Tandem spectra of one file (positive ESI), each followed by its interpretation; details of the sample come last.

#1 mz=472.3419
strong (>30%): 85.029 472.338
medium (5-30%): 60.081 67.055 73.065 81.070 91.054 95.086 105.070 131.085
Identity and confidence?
[M+H]+ of CAR 22:6, C29H45NO4 (rule-based lipid annotation). RT = 438 s.
Peak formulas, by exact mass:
- 60.081 = C3H10N+
- 67.055 = C5H7+
- 73.065 = C4H9O+
- 81.070 = C6H9+
- 85.029 = C4H5O2+
- 91.054 = C7H7+
- 95.086 = C7H11+
- 105.070 = C8H9+
- 131.085 = C10H11+
- 472.338 = C29H46NO4+ (precursor)

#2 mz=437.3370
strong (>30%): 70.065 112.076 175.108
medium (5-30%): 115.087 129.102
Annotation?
C25H45N2O4+; most likely C25H44N2O4 as [M+H]+. No structure assigned. RT = 391 s.
Peak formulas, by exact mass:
- 70.065 = C4H8N+
- 112.076 = C6H10NO+
- 115.087 = C5H11N2O+
- 129.102 = C6H13N2O+
- 175.108 = C7H15N2O3+
Candidates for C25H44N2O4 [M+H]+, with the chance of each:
- CCCCCC=CCC=CCCCCCCCC(=O)NC(CCCNC(C)=O)C(=O)O (in silico), p=0.10
- other, p=0.90

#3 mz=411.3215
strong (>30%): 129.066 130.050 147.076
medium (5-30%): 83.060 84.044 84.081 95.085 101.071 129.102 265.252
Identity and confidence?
C23H43N2O4+; most likely C23H42N2O4 as [M+H]+. No structure assigned. RT = 406 s.
Peak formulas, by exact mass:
- 83.060 = C4H7N2+
- 84.044 = C4H6NO+
- 84.081 = C5H10N+
- 95.085 = C7H11+
- 101.071 = C4H9N2O+
- 129.066 = C5H9N2O2+
- 129.102 = C6H13N2O+
- 130.050 = C5H8NO3+
- 147.076 = C5H11N2O3+
- 265.252 = C18H33O+ (C5H10N2O3 lost)

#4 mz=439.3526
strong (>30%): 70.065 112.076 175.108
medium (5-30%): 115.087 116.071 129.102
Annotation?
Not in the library, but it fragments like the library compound (CCCCCCCCCCCCCCCC(=O)NCCCC(NC(C)=O)C(=O)O) offset by +26.0157 = +C2H2. Ion C25H47N2O4+, neutral C25H46N2O4. Likely change: C2H2 more (two carbons and a double bond). Treat the relationship as a lead only. RT = 416 s.
Peak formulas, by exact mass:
- 70.065 = C4H8N+
- 112.076 = C6H10NO+
- 115.087 = C5H11N2O+
- 116.071 = C5H10NO2+
- 129.102 = C6H13N2O+
- 175.108 = C7H15N2O3+

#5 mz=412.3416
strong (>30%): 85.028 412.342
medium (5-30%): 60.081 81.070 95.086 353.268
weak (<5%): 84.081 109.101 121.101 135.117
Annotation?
[M+H]+ of CAR 17:1, C24H45NO4 (rule-based lipid annotation). RT = 441 s.
Peak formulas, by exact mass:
- 60.081 = C3H10N+
- 81.070 = C6H9+
- 84.081 = C5H10N+
- 85.028 = C4H5O2+
- 95.086 = C7H11+
- 109.101 = C8H13+
- 121.101 = C9H13+
- 135.117 = C10H15+
- 353.268 = C21H37O4+ (C3H9N lost)
- 412.342 = C24H46NO4+ (precursor)

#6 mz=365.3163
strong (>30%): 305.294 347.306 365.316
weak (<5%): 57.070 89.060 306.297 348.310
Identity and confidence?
C22H41N2O2+; most likely C22H40N2O2 as [M+H]+. No structure assigned. RT = 417 s.
Peak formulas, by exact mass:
- 57.070 = C4H9+
- 305.294 = C20H37N2+ (C2H4O2 lost)
- 347.306 = C22H39N2O+ (H2O lost)
- 365.316 = C22H41N2O2+ (precursor)

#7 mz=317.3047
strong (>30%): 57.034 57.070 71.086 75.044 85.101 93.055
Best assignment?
Level 3: C19H40O3 | [M+H]+ | MG O-16:0 or isomer. RT = 478 s.
Peak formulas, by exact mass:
- 57.034 = C3H5O+
- 57.070 = C4H9+
- 71.086 = C5H11+
- 75.044 = C3H7O2+
- 85.101 = C6H13+
- 93.055 = C3H9O3+

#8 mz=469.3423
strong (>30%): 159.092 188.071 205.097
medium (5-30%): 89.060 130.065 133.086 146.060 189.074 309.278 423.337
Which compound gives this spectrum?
C29H45N2O3+; most likely C29H44N2O3 as [M+H]+. No structure assigned. Likely class: Carboxylic acids and derivatives. RT = 474 s.
Peak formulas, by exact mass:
- 130.065 = C9H8N+
- 146.060 = C9H8NO+
- 159.092 = C10H11N2+
- 188.071 = C11H10NO2+
- 205.097 = C11H13N2O2+
- 309.278 = C20H37O2+ (C9H8N2O lost)
- 423.337 = C28H43N2O+ (CH2O2 lost)

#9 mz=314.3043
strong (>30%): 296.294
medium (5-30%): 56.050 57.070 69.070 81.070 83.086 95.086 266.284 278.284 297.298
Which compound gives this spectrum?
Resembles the [M+H]+ spectrum of SPB 17:1;O2 (m/z 286.2741); the precursor differs by +C2H4. Ion C19H40NO2+, neutral C19H39NO2. Reads as C2H4 more (chain two carbons longer, or two methyls). The scaffold is a hypothesis. RT = 404 s.
Peak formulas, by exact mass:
- 56.050 = C3H6N+
- 57.070 = C4H9+
- 69.070 = C5H9+
- 81.070 = C6H9+
- 83.086 = C6H11+
- 95.086 = C7H11+
- 266.284 = C18H36N+ (CH4O2 lost)
- 278.284 = C19H36N+ (2 H2O lost)
- 296.294 = C19H38NO+ (H2O lost)

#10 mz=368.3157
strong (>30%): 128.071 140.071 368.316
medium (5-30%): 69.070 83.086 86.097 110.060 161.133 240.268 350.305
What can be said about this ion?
Composition C22H42NO3+; not identified further. RT = 492 s.
Peak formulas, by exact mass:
- 69.070 = C5H9+
- 83.086 = C6H11+
- 86.097 = C5H12N+
- 110.060 = C6H8NO+
- 128.071 = C6H10NO2+
- 140.071 = C7H10NO2+
- 161.133 = C12H17+
- 240.268 = C16H34N+ (C6H8O3 lost)
- 350.305 = C22H40NO2+ (H2O lost)
- 368.316 = C22H42NO3+ (precursor)

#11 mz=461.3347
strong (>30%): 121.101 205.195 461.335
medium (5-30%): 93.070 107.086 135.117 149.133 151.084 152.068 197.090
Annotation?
C25H46N2NaO4+; most likely C25H46N2O4 as [M+Na]+. No structure assigned. Likely class: Carboxylic acids and derivatives. Another ion of the same compound would help confirm this. RT = 416 s.
Peak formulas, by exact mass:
- 93.070 = C7H9+
- 107.086 = C8H11+
- 121.101 = C9H13+
- 135.117 = C10H15+
- 149.133 = C11H17+
- 151.084 = C6H12N2NaO+
- 152.068 = C6H11NNaO2+
- 197.090 = C7H14N2NaO3+
- 205.195 = C15H25+
- 461.335 = C25H46N2NaO4+ (precursor)

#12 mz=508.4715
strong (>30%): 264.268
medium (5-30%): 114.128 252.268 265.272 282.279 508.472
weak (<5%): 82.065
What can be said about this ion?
Fragments are those of a ceramide. Mass fits Cer 18:1;O2/14:1, C32H61NO3, as [M+H]+. Double-bond positions are not determined. RT = 517 s.
Peak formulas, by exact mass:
- 82.065 = C5H8N+
- 114.128 = C7H16N+
- 252.268 = C17H34N+
- 264.268 = C18H34N+
- 282.279 = C18H36NO+
- 508.472 = C32H62NO3+ (precursor)

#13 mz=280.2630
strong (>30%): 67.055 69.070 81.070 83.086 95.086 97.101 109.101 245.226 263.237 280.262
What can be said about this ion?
Composition C18H34NO+; not identified further. RT = 431 s.
Peak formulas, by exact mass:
- 67.055 = C5H7+
- 69.070 = C5H9+
- 81.070 = C6H9+ (C12H25NO lost)
- 83.086 = C6H11+ (C12H23NO lost)
- 95.086 = C7H11+ (C11H23NO lost)
- 97.101 = C7H13+ (C11H21NO lost)
- 109.101 = C8H13+ (C10H21NO lost)
- 245.226 = C18H29+ (H2O + NH3 lost)
- 263.237 = C18H31O+ (NH3 lost)
- 280.262 = C18H34NO+ (precursor)

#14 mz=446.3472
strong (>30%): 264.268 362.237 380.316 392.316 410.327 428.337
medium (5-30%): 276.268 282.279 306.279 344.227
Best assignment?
C24H48NO6+; most likely C24H47NO6 as [M+H]+. No structure assigned. RT = 381 s.
Peak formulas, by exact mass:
- 264.268 = C18H34N+ (C6H14O6 lost)
- 282.279 = C18H36NO+ (C6H12O5 lost)
- 380.316 = C23H42NO3+ (CH6O3 lost)
- 392.316 = C24H42NO3+ (3 H2O lost)
- 410.327 = C24H44NO4+ (2 H2O lost)
- 428.337 = C24H46NO5+ (H2O lost)

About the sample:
Source: Homo sapiens
MS platform: Q Exactive
Study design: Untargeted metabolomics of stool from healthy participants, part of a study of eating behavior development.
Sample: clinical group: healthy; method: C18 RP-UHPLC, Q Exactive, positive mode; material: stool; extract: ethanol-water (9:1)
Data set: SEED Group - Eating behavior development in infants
